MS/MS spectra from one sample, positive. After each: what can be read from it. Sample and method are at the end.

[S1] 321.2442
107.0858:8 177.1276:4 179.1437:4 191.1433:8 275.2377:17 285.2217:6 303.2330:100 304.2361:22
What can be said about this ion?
Ion C20H33O3+, likely [M+H]+ of C20H32O3; structure open. Estimated probability 0.86. RT 20.6 min.
Fragment ions: m/z 107.0858 C8H11+; m/z 177.1276 C12H17O+ loss of C8H16O2; m/z 179.1437 C12H19O+ loss of C8H14O2; m/z 191.1433 C13H19O+ loss of C7H14O2; m/z 275.2377 C19H31O+ loss of CH2O2; m/z 285.2217 C20H29O+ loss of 2 H2O; m/z 303.2330 C20H31O2+ loss of H2O
Possible structures for C20H32O3 [M+H]+ (probability): 12,15-Epoxy-13,14-dimethyloctadeca-12,14,16-trienoic acid, CC=Cc1oc(CCCCCCCCCCC(=O)O)c(C)c1C: 33%; 6-Oxocativic acid, CC1=CC(=O)C2C(C)(C)CCCC2(C)C1CCC(C)CC(=O)O: 6%; other: 61%

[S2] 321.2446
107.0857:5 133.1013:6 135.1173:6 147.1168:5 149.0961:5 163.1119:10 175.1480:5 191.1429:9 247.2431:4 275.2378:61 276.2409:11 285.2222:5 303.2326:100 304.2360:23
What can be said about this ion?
Ion C20H33O3+, likely [M+H]+ of C20H32O3; structure open. Estimated probability 0.87. RT 21.1 min.
Fragment ions: m/z 107.0857 C8H11+; m/z 133.1013 C10H13+ loss of C10H20O3; m/z 135.1173 C10H15+ loss of C10H18O3; m/z 147.1168 C11H15+ loss of C9H18O3; m/z 149.0961 C10H13O+ loss of C10H20O2; m/z 163.1119 C11H15O+ loss of C9H18O2; m/z 175.1480 C13H19+ loss of C7H14O3; m/z 191.1429 C13H19O+ loss of C7H14O2; m/z 247.2431 C18H31+ loss of C2H2O3; m/z 275.2378 C19H31O+ loss of CH2O2; m/z 285.2222 C20H29O+ loss of 2 H2O; m/z 303.2326 C20H31O2+ loss of H2O
Possible structures for C20H32O3 [M+H]+ (probability): 12,15-Epoxy-13,14-dimethyloctadeca-12,14,16-trienoic acid, CC=Cc1oc(CCCCCCCCCCC(=O)O)c(C)c1C: 45%; 6-Oxocativic acid, CC1=CC(=O)C2C(C)(C)CCCC2(C)C1CCC(C)CC(=O)O: 6%; other: 49%

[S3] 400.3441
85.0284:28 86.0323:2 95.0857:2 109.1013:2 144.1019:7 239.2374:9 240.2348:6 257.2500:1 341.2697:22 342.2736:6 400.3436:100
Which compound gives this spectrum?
acylcarnitine; CAR 16:0; C23H45NO4; [M+H]+. RT 21.2 min.
Fragment ions: m/z 85.0284 C4H5O2+; m/z 95.0857 C7H11+; m/z 109.1013 C8H13+; m/z 144.1019 C7H14NO2+; m/z 239.2374 C16H31O+ loss of C7H15NO3; m/z 341.2697 C20H37O4+ loss of C3H9N; m/z 400.3436 C23H46NO4+ precursor

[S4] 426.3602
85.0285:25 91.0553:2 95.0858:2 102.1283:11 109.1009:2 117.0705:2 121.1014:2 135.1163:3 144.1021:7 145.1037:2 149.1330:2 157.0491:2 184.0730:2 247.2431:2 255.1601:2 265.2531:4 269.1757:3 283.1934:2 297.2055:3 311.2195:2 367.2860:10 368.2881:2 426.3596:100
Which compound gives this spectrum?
[M+H]+ of CAR 18:1, C25H47NO4 (rule-based lipid annotation). RT 21.5 min.
Fragment ions: m/z 85.0285 C4H5O2+; m/z 91.0553 C7H7+; m/z 95.0858 C7H11+; m/z 102.1283 C6H16N+; m/z 109.1009 C8H13+; m/z 117.0705 C9H9+; m/z 121.1014 C9H13+; m/z 135.1163 C10H15+; m/z 144.1021 C7H14NO2+; m/z 149.1330 C11H17+; m/z 157.0491 C7H9O4+; m/z 247.2431 C18H31+ loss of C7H17NO4; m/z 255.1601 C14H23O4+ loss of C11H25N; m/z 265.2531 C18H33O+ loss of C7H15NO3; m/z 269.1757 C15H25O4+ loss of C10H23N; m/z 297.2055 C17H29O4+ loss of C8H19N; m/z 367.2860 C22H39O4+ loss of C3H9N; m/z 426.3596 C25H48NO4+ precursor

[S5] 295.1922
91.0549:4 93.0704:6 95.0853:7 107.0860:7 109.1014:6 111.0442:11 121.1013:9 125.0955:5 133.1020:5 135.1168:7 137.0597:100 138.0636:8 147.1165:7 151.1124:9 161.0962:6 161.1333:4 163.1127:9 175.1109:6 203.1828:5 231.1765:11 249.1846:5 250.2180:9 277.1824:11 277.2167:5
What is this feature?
Ion C17H27O4+, likely [M+H]+ of C17H26O4; structure open. Estimated probability 0.80. RT 21.6 min.
Fragment ions: m/z 91.0549 C7H7+; m/z 93.0704 C7H9+; m/z 95.0853 C7H11+; m/z 107.0860 C8H11+ loss of C9H16O4; m/z 109.1014 C8H13+ loss of C9H14O4; m/z 111.0442 C6H7O2+ loss of C11H20O2; m/z 121.1013 C9H13+ loss of C8H14O4; m/z 125.0955 C8H13O+ loss of C9H14O3; m/z 133.1020 C10H13+ loss of C7H14O4; m/z 135.1168 C10H15+ loss of C7H12O4; m/z 137.0597 C8H9O2+ loss of C9H18O2; m/z 147.1165 C11H15+ loss of C6H12O4; m/z 151.1124 C10H15O+ loss of C7H12O3; m/z 161.0962 C11H13O+ loss of C6H14O3; m/z 161.1333 C12H17+ loss of C5H10O4; m/z 163.1127 C11H15O+ loss of C6H12O3; m/z 249.1846 C16H25O2+ loss of CH2O2

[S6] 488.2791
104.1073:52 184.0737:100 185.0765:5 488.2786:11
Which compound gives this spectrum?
Fragments are those of a lysophosphatidylcholine. Mass fits LPC 16:4, C24H42NO7P, as [M+H]+. RT 21.8 min.
Fragment ions: m/z 104.1073 C5H14NO+; m/z 184.0737 C5H15NO4P+; m/z 488.2786 C24H43NO7P+ precursor

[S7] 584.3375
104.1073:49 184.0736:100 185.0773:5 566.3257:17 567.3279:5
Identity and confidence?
Ion C30H51NO8P+, likely [M+H]+ of C30H50NO8P; structure open. Class: Glycerophospholipids. Estimated probability 0.90. RT 21.8 min.
Fragment ions: m/z 104.1073 C5H14NO+; m/z 184.0736 C5H15NO4P+; m/z 566.3257 C30H49NO7P+ loss of H2O

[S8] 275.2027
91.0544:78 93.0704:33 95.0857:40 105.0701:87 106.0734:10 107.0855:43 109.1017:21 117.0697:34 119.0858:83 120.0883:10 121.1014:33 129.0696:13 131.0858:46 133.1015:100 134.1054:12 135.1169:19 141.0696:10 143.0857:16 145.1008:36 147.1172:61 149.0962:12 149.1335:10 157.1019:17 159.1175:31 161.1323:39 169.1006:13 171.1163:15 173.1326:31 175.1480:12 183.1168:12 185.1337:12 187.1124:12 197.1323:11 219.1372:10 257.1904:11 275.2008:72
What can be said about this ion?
Composition C18H27O2+; not identified further. Class: Fatty Acyls. Estimated probability 1.00. RT 22.2 min.
Fragment ions: m/z 91.0544 C7H7+ loss of C11H20O2; m/z 93.0704 C7H9+ loss of C11H18O2; m/z 95.0857 C7H11+ loss of C11H16O2; m/z 105.0701 C8H9+ loss of C10H18O2; m/z 107.0855 C8H11+ loss of C10H16O2; m/z 109.1017 C8H13+ loss of C10H14O2; m/z 117.0697 C9H9+ loss of C9H18O2; m/z 119.0858 C9H11+ loss of C9H16O2; m/z 121.1014 C9H13+ loss of C9H14O2; m/z 129.0696 C10H9+ loss of C8H18O2; m/z 131.0858 C10H11+ loss of C8H16O2; m/z 133.1015 C10H13+ loss of C8H14O2; m/z 135.1169 C10H15+ loss of C8H12O2; m/z 141.0696 C11H9+ loss of C7H18O2; m/z 143.0857 C11H11+ loss of C7H16O2; m/z 145.1008 C11H13+ loss of C7H14O2; m/z 147.1172 C11H15+ loss of C7H12O2; m/z 149.0962 C10H13O+ loss of C8H14O; m/z 149.1335 C11H17+ loss of C7H10O2; m/z 157.1019 C12H13+ loss of C6H14O2; m/z 159.1175 C12H15+ loss of C6H12O2; m/z 161.1323 C12H17+ loss of C6H10O2; m/z 171.1163 C13H15+ loss of C5H12O2; m/z 173.1326 C13H17+ loss of C5H10O2; m/z 175.1480 C13H19+ loss of C5H8O2; m/z 185.1337 C14H17+ loss of C4H10O2; m/z 187.1124 C13H15O+ loss of C5H12O; m/z 197.1323 C15H17+ loss of C3H10O2; m/z 219.1372 C14H19O2+ loss of C4H8; m/z 257.1904 C18H25O+ loss of H2O; m/z 275.2008 C18H27O2+ precursor

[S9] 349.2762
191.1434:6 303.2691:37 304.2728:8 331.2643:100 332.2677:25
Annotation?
Composition C22H37O3+; not identified further. Estimated probability 1.00. RT 22.3 min.
Fragment ions: m/z 191.1434 C13H19O+ loss of C9H18O2; m/z 303.2691 C21H35O+ loss of CH2O2; m/z 331.2643 C22H35O2+ loss of H2O

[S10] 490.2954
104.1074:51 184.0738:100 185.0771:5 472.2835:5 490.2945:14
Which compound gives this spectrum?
Fragments are those of a lysophosphatidylcholine. Mass fits LPC 16:3, C24H44NO7P, as [M+H]+. The chain is known only by its carbons and double bonds. RT 22.3 min.
Fragment ions: m/z 104.1074 C5H14NO+; m/z 184.0738 C5H15NO4P+; m/z 472.2835 C24H43NO6P+ loss of H2O; m/z 490.2945 C24H45NO7P+ precursor

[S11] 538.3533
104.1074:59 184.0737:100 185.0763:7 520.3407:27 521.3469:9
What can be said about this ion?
Ion C26H53NO8P+, likely [M+H]+ of C26H52NO8P; structure open. Class: Glycerophospholipids. Estimated probability 0.96. RT 22.4 min.
Fragment ions: m/z 104.1074 C5H14NO+; m/z 184.0737 C5H15NO4P+; m/z 520.3407 C26H51NO7P+ loss of H2O

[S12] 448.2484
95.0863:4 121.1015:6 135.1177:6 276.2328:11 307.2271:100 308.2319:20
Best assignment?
Level 3: LPE 16:3 | C21H38NO7P | [M+H]+. Double-bond position and branching are not determined. RT 22.5 min.
Fragment ions: m/z 95.0863 C7H11+; m/z 121.1015 C9H13+; m/z 135.1177 C10H15+; m/z 276.2328 C18H30NO+ loss of C3H9O6P; m/z 307.2271 C19H31O3+ loss of C2H8NO4P

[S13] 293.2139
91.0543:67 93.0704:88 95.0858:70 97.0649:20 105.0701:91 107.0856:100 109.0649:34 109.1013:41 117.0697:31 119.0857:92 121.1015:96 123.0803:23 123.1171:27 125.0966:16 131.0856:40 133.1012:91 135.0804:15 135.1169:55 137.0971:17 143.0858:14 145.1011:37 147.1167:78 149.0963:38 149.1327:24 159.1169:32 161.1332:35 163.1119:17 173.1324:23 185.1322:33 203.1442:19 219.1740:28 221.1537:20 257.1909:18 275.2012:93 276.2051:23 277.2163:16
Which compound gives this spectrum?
Composition C18H29O3+; not identified further. Class: Fatty Acyls. Estimated probability 1.00. RT 22.8 min.
Fragment ions: m/z 91.0543 C7H7+; m/z 93.0704 C7H9+; m/z 95.0858 C7H11+ loss of C11H18O3; m/z 97.0649 C6H9O+ loss of C12H20O2; m/z 105.0701 C8H9+ loss of C10H20O3; m/z 107.0856 C8H11+ loss of C10H18O3; m/z 109.0649 C7H9O+ loss of C11H20O2; m/z 109.1013 C8H13+ loss of C10H16O3; m/z 117.0697 C9H9+ loss of C9H20O3; m/z 119.0857 C9H11+ loss of C9H18O3; m/z 121.1015 C9H13+ loss of C9H16O3; m/z 123.0803 C8H11O+ loss of C10H18O2; m/z 123.1171 C9H15+ loss of C9H14O3; m/z 125.0966 C8H13O+ loss of C10H16O2; m/z 131.0856 C10H11+ loss of C8H18O3; m/z 133.1012 C10H13+ loss of C8H16O3; m/z 135.0804 C9H11O+ loss of C9H18O2; m/z 135.1169 C10H15+ loss of C8H14O3; m/z 137.0971 C9H13O+ loss of C9H16O2; m/z 143.0858 C11H11+ loss of C7H18O3; m/z 145.1011 C11H13+ loss of C7H16O3; m/z 147.1167 C11H15+ loss of C7H14O3; m/z 149.0963 C10H13O+ loss of C8H16O2; m/z 149.1327 C11H17+ loss of C7H12O3; m/z 159.1169 C12H15+ loss of C6H14O3; m/z 161.1332 C12H17+ loss of C6H12O3; m/z 163.1119 C11H15O+ loss of C7H14O2; m/z 173.1324 C13H17+ loss of C5H12O3; m/z 203.1442 C14H19O+ loss of C4H10O2; m/z 219.1740 C15H23O+ loss of C3H6O2; m/z 221.1537 C14H21O2+ loss of C4H8O; m/z 257.1909 C18H25O+ loss of 2 H2O; m/z 275.2012 C18H27O2+ loss of H2O

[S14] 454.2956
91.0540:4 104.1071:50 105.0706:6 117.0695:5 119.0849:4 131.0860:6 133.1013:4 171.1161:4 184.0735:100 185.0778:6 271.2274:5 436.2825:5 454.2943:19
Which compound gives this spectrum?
LPC 13:0, C21H44NO7P, [M+H]+; lysophosphatidylcholine by its class-specific fragments. The spectrum gives chain length, not branching or attachment site. RT 22.8 min.
Fragment ions: m/z 91.0540 C7H7+; m/z 104.1071 C5H14NO+; m/z 105.0706 C8H9+; m/z 117.0695 C9H9+; m/z 119.0849 C9H11+; m/z 131.0860 C10H11+; m/z 133.1013 C10H13+; m/z 171.1161 C13H15+; m/z 184.0735 C5H15NO4P+; m/z 271.2274 C16H31O3+ loss of C5H14NO4P; m/z 436.2825 C21H43NO6P+ loss of H2O; m/z 454.2943 C21H45NO7P+ precursor

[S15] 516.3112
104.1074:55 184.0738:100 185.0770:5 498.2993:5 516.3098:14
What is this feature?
Fragments are those of a lysophosphatidylcholine. Mass fits LPC 18:4, C26H46NO7P, as [M+H]+. Double-bond position and branching are not determined. RT 23.1 min.
Fragment ions: m/z 104.1074 C5H14NO+; m/z 184.0738 C5H15NO4P+; m/z 498.2993 C26H45NO6P+ loss of H2O; m/z 516.3098 C26H47NO7P+ precursor

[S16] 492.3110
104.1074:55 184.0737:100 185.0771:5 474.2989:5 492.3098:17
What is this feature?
lysophosphatidylcholine; LPC 16:2; C24H46NO7P; [M+H]+. RT 23.1 min.
Fragment ions: m/z 104.1074 C5H14NO+; m/z 184.0737 C5H15NO4P+; m/z 474.2989 C24H45NO6P+ loss of H2O; m/z 492.3098 C24H47NO7P+ precursor

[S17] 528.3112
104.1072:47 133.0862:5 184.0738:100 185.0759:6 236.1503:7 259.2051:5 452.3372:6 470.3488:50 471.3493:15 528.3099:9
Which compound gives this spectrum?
[M+H]+ of LPC 19:5, C27H46NO7P (rule-based lipid annotation). The chain is known only by its carbons and double bonds. RT 23.3 min.
Fragment ions: m/z 104.1072 C5H14NO+; m/z 184.0738 C5H15NO4P+; m/z 259.2051 C18H27O+; m/z 528.3099 C27H47NO7P+ precursor

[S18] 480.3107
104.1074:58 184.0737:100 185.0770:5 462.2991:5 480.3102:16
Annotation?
Lipid: LPC 15:1 (C23H46NO7P, [M+H]+). RT 23.4 min.
Fragment ions: m/z 104.1074 C5H14NO+; m/z 184.0737 C5H15NO4P+; m/z 462.2991 C23H45NO6P+ loss of H2O; m/z 480.3102 C23H47NO7P+ precursor

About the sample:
Source given for the study: freshwater phytoplankton environmental sample
Acquired on: impact
Preparation in this study: Freeze-dried plankton biomass (~20 mg) ground and extracted 3x with 75% MeOH, evaporated, dissolved in DMSO (4 mg/mL). UHPLC C18 Kinetex column, water/acetonitrile with 0.1% formic acid, Bruker Impact HD ESI-QTOF MS/MS.
Sample: extract: 75% methanol in water; method: C18 reversed-phase, ESI positive, Bruker Impact HD QTOF; setting: eutrophic fishpond; material: plankton net biomass from pond surface water
Dataset: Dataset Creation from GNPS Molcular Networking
